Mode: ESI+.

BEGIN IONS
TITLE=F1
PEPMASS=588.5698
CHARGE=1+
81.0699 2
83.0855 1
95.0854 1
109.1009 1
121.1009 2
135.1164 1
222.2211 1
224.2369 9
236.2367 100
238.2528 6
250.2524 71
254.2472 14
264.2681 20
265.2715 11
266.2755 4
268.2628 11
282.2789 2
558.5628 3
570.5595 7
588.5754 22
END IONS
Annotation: Best ion formula, uncertain: C39H74NO2+. Retention time: 12.5 min. CE 25.
Fragment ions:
- m/z 224.2369 C15H30N+
- m/z 236.2367 C16H30N+
- m/z 238.2528 C16H32N+
- m/z 250.2524 C17H32N+
- m/z 254.2472 C16H32NO+
- m/z 264.2681 C18H34N+
- m/z 268.2628 C17H34NO+
- m/z 570.5595 C39H72NO+ loss of H2O
- m/z 588.5754 C39H74NO2+ precursor

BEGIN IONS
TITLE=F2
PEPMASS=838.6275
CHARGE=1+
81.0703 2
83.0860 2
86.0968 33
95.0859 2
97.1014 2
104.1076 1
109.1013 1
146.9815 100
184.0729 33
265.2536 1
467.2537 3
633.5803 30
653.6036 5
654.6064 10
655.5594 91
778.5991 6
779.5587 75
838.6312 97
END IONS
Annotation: Lipid PC 38:1 (C46H90NO8P, [M+Na]+); chains and positions are not fixed. Another ion of the same compound would help confirm this. Retention time: 12.9 min. CE 25.
Fragment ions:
- m/z 86.0968 C5H12N+
- m/z 146.9815 C2H5NaO4P+
- m/z 779.5587 C43H81NaO8P+ loss of C3H9N
- m/z 838.6312 C46H90NNaO8P+ precursor

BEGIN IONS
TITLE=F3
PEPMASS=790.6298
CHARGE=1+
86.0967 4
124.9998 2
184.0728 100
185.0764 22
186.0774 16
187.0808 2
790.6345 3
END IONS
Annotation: The ion is C44H89NO8P+. Retention time: 12.8 min. CE 25.
Fragment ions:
- m/z 184.0728 C5H15NO4P+
- m/z 790.6345 C44H89NO8P+ precursor

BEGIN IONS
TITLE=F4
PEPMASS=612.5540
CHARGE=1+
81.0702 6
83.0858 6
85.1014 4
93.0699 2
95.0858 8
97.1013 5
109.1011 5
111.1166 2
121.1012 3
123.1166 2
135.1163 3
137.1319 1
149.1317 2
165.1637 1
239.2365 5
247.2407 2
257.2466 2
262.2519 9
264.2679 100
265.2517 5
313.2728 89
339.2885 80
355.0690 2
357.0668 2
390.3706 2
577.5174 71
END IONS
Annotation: The ion is C37H74NO5+. Likely class: Glycerolipids. Retention time: 12.8 min. CE 25.
Fragment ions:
- m/z 81.0702 C6H9+
- m/z 83.0858 C6H11+
- m/z 85.1014 C6H13+
- m/z 95.0858 C7H11+
- m/z 97.1013 C7H13+
- m/z 109.1011 C8H13+
- m/z 239.2365 C16H31O+
- m/z 264.2679 C18H34N+
- m/z 339.2885 C21H39O3+

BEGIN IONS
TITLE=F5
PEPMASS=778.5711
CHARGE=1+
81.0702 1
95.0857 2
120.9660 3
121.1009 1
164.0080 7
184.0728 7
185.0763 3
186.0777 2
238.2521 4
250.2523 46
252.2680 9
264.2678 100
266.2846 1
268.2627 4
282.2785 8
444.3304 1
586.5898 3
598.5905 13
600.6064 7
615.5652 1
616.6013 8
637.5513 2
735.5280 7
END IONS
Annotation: Lipid PE O-38:3 (C43H82NO7P, [M+Na]+); chains and positions are not fixed. Another ion of the same compound would help confirm this. Retention time: 12.6 min. CE 25.
Fragment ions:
- m/z 164.0080 C2H8NNaO4P+
- m/z 250.2523 C17H32N+
- m/z 252.2680 C17H34N+
- m/z 264.2678 C18H34N+
- m/z 268.2627 C17H34NO+
- m/z 282.2785 C18H36NO+
- m/z 598.5905 C39H77NNaO+ loss of C4H5O6P

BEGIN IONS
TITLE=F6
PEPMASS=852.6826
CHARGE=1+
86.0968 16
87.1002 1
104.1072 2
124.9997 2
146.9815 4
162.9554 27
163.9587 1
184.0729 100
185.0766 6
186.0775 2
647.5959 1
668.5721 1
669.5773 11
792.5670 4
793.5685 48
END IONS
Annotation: C50H95NO7P+; most likely C50H94NO7P as [M+H]+. No structure assigned. Retention time: 13.0 min. CE 25.
Fragment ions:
- m/z 86.0968 C5H12N+
- m/z 184.0729 C5H15NO4P+

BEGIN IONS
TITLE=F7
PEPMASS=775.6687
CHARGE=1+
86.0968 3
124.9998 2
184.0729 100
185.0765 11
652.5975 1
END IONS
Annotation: C44H92N2O6P+; most likely C44H91N2O6P as [M+H]+. No structure assigned. Likely class: Sphingolipids. Retention time: 12.7 min. CE 25.
Fragment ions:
- m/z 184.0729 C5H15NO4P+

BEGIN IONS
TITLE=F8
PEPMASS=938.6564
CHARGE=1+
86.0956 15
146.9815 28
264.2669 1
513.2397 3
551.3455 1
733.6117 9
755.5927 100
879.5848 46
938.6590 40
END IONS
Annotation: C54H94NNaO8P+; most likely C54H94NO8P as [M+Na]+. No structure assigned. Retention time: 12.5 min. CE 25.
Fragment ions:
- m/z 86.0956 C5H12N+
- m/z 146.9815 C2H5NaO4P+
- m/z 755.5927 C42H85NaO7P+ loss of C12H9NO
- m/z 938.6590 C54H94NNaO8P+ precursor

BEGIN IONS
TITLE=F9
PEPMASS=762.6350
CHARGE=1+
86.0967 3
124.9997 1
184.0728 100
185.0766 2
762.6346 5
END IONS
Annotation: The ion is C43H89NO7P+. Retention time: 12.7 min. CE 25.
Fragment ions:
- m/z 184.0728 C5H15NO4P+
- m/z 762.6346 C43H89NO7P+ precursor

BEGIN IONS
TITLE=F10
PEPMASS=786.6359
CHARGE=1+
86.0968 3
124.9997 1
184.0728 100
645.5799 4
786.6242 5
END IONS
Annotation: C45H89NO7P+; most likely C45H88NO7P as [M+H]+. No structure assigned. Retention time: 12.6 min. CE 25.
Fragment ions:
- m/z 184.0728 C5H15NO4P+

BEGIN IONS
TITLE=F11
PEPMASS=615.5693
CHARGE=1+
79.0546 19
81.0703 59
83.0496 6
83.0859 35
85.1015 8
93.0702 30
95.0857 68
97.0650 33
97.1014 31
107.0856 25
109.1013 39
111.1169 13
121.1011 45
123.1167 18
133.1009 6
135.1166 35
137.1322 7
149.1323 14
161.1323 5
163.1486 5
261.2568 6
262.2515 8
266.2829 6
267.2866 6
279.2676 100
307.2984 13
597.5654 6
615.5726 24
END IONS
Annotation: Best ion formula, uncertain: C41H75O3+. Retention time: 12.8 min. CE 25.
Fragment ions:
- m/z 79.0546 C6H7+
- m/z 81.0703 C6H9+
- m/z 83.0496 C5H7O+
- m/z 83.0859 C6H11+
- m/z 85.1015 C6H13+
- m/z 93.0702 C7H9+
- m/z 95.0857 C7H11+
- m/z 97.0650 C6H9O+
- m/z 97.1014 C7H13+
- m/z 107.0856 C8H11+
- m/z 109.1013 C8H13+
- m/z 111.1169 C8H15+
- m/z 121.1011 C9H13+
- m/z 123.1167 C9H15+
- m/z 133.1009 C10H13+
- m/z 135.1166 C10H15+
- m/z 137.1322 C10H17+
- m/z 149.1323 C11H17+
- m/z 161.1323 C12H17+
- m/z 163.1486 C12H19+
- m/z 279.2676 C19H35O+
- m/z 615.5726 C41H75O3+ precursor
Possible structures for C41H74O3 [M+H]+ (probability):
- CCCCCC=CCC=CCCCCCCCCC1(CCCCCCCCC=CCC=CCCCCC)OCC(CCO)O1 0.41
- something else 0.59

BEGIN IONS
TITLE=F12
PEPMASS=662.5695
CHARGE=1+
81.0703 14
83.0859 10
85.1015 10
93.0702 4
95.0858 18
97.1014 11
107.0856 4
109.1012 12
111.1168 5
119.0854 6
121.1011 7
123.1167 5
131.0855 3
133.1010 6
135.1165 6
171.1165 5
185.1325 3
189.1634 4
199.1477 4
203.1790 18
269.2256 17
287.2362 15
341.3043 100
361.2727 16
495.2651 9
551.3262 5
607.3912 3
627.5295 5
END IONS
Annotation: DG 18:0_20:4, C41H72O5, [M+NH4]+ (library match). Retention time: 12.8 min. CE 25.
Fragment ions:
- m/z 93.0702 C7H9+
- m/z 95.0858 C7H11+
- m/z 97.1014 C7H13+
- m/z 107.0856 C8H11+
- m/z 109.1012 C8H13+
- m/z 111.1168 C8H15+
- m/z 119.0854 C9H11+
- m/z 121.1011 C9H13+
- m/z 123.1167 C9H15+
- m/z 131.0855 C10H11+
- m/z 133.1010 C10H13+
- m/z 135.1165 C10H15+
- m/z 171.1165 C13H15+
- m/z 185.1325 C14H17+
- m/z 189.1634 C14H21+
- m/z 199.1477 C15H19+
- m/z 203.1790 C15H23+
- m/z 269.2256 C20H29+
- m/z 287.2362 C20H31O+
- m/z 341.3043 C21H41O3+

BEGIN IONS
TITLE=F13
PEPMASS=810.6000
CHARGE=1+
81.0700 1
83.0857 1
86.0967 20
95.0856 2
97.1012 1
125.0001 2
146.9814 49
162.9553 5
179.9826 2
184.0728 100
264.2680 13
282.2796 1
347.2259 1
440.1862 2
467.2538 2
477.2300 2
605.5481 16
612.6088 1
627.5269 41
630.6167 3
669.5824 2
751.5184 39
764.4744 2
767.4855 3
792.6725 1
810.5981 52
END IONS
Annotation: The ion is C44H86NNaO8P+. Retention time: 12.5 min. CE 25.
Fragment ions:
- m/z 86.0967 C5H12N+
- m/z 146.9814 C2H5NaO4P+
- m/z 264.2680 C18H34N+
- m/z 605.5481 C37H74NaO4+
- m/z 810.5981 C44H86NNaO8P+ precursor

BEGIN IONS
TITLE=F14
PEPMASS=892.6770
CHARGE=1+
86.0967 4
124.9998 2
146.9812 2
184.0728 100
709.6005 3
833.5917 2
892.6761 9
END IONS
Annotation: Level 3: PC 44:5 | C52H94NO8P | [M+H]+. Sum composition; the individual chains are not resolved. Retention time: 12.9 min. CE 25.
Fragment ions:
- m/z 184.0728 C5H15NO4P+
- m/z 892.6761 C52H95NO8P+ precursor

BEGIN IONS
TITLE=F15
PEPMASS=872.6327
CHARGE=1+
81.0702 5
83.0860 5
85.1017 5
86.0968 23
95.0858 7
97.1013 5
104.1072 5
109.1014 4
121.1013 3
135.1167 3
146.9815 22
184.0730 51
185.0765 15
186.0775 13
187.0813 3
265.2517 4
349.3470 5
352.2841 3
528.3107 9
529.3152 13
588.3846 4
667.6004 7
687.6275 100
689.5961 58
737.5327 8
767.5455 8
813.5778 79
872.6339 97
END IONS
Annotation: C48H91NO10P+; most likely C48H90NO10P as [M+H]+. No structure assigned. Likely class: Glycerophospholipids. Retention time: 12.9 min. CE 25.
Fragment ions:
- m/z 81.0702 C6H9+
- m/z 83.0860 C6H11+
- m/z 85.1017 C6H13+
- m/z 86.0968 C5H12N+
- m/z 95.0858 C7H11+
- m/z 97.1013 C7H13+
- m/z 104.1072 C5H14NO+
- m/z 109.1014 C8H13+
- m/z 184.0730 C5H15NO4P+
- m/z 349.3470 C24H45O+
- m/z 529.3152 C24H50O10P+
- m/z 687.6275 C45H83O4+ loss of C3H8NO6P
- m/z 689.5961 C43H79NO5+•
- m/z 737.5327 C39H78O10P+ loss of C9H13N
- m/z 872.6339 C48H91NO10P+ precursor

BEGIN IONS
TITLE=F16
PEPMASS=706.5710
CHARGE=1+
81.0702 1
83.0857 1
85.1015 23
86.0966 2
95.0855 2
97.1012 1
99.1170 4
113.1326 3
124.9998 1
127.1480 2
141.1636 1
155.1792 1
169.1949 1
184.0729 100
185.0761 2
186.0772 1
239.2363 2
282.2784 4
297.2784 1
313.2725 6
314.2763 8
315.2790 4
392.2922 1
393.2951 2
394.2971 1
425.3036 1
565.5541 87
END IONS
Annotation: The ion is C39H81NO7P+. Retention time: 12.7 min. CE 25.
Fragment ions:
- m/z 85.1015 C6H13+
- m/z 99.1170 C7H15+
- m/z 184.0729 C5H15NO4P+
- m/z 282.2784 C18H36NO+
- m/z 565.5541 C37H73O3+ loss of C2H8NO4P

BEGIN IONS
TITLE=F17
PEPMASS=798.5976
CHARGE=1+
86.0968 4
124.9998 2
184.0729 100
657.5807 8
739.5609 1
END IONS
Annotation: The ion is C45H85NO8P+. Retention time: 12.6 min. CE 25.
Fragment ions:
- m/z 184.0729 C5H15NO4P+
- m/z 657.5807 C43H77O4+ loss of C2H8NO4P

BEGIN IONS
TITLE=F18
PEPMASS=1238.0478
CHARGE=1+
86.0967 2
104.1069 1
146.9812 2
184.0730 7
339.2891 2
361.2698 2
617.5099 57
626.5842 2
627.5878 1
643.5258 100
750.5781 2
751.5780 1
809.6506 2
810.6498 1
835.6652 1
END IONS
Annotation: Not annotated. Retention time: 12.9 min. CE 25.

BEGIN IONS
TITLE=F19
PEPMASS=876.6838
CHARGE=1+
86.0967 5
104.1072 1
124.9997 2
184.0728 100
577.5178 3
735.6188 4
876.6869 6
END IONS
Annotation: [M+H]+ of PC O-44:6, C52H94NO7P (rule-based lipid annotation). Only the total of carbons and double bonds is known. Retention time: 12.8 min. CE 25.
Fragment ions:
- m/z 86.0967 C5H12N+
- m/z 184.0728 C5H15NO4P+
- m/z 876.6869 C52H95NO7P+ precursor

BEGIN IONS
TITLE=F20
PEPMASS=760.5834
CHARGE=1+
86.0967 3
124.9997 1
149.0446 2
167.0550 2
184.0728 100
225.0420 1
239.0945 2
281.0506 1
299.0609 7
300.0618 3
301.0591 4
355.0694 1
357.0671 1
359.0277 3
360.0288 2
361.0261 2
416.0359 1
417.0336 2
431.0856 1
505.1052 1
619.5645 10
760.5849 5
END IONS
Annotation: The ion is C42H83NO8P+. Retention time: 12.6 min. CE 25.
Fragment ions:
- m/z 184.0728 C5H15NO4P+
- m/z 619.5645 C40H75O4+ loss of C2H8NO4P
- m/z 760.5849 C42H83NO8P+ precursor

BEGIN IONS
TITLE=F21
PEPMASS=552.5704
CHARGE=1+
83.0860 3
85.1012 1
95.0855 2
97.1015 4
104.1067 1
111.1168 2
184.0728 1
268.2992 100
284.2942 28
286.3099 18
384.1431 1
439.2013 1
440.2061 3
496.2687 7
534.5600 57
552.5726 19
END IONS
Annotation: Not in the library, but it fragments like Cer 38:0;O2 offset by -44.0262 = -C2H4O. 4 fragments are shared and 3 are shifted. Likely C36H73NO2, observed as [M+H]+. The link is tentative. Retention time: 12.9 min. CE 25.
Fragment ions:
- m/z 95.0855 C7H11+
- m/z 97.1015 C7H13+
- m/z 111.1168 C8H15+
- m/z 268.2992 C18H38N+
- m/z 284.2942 C18H38NO+
- m/z 286.3099 C18H40NO+
- m/z 534.5600 C36H72NO+ loss of H2O
- m/z 552.5726 C36H74NO2+ precursor

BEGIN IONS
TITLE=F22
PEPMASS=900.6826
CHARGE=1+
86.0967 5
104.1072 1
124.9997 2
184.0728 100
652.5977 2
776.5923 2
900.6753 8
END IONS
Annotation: The ion is C54H95NO7P+. Retention time: 13.0 min. CE 25.
Fragment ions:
- m/z 86.0967 C5H12N+
- m/z 184.0728 C5H15NO4P+
- m/z 900.6753 C54H95NO7P+ precursor

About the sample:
Organism: Homo sapiens
MS platform: ABI Sciex 6600 TripleTOF
This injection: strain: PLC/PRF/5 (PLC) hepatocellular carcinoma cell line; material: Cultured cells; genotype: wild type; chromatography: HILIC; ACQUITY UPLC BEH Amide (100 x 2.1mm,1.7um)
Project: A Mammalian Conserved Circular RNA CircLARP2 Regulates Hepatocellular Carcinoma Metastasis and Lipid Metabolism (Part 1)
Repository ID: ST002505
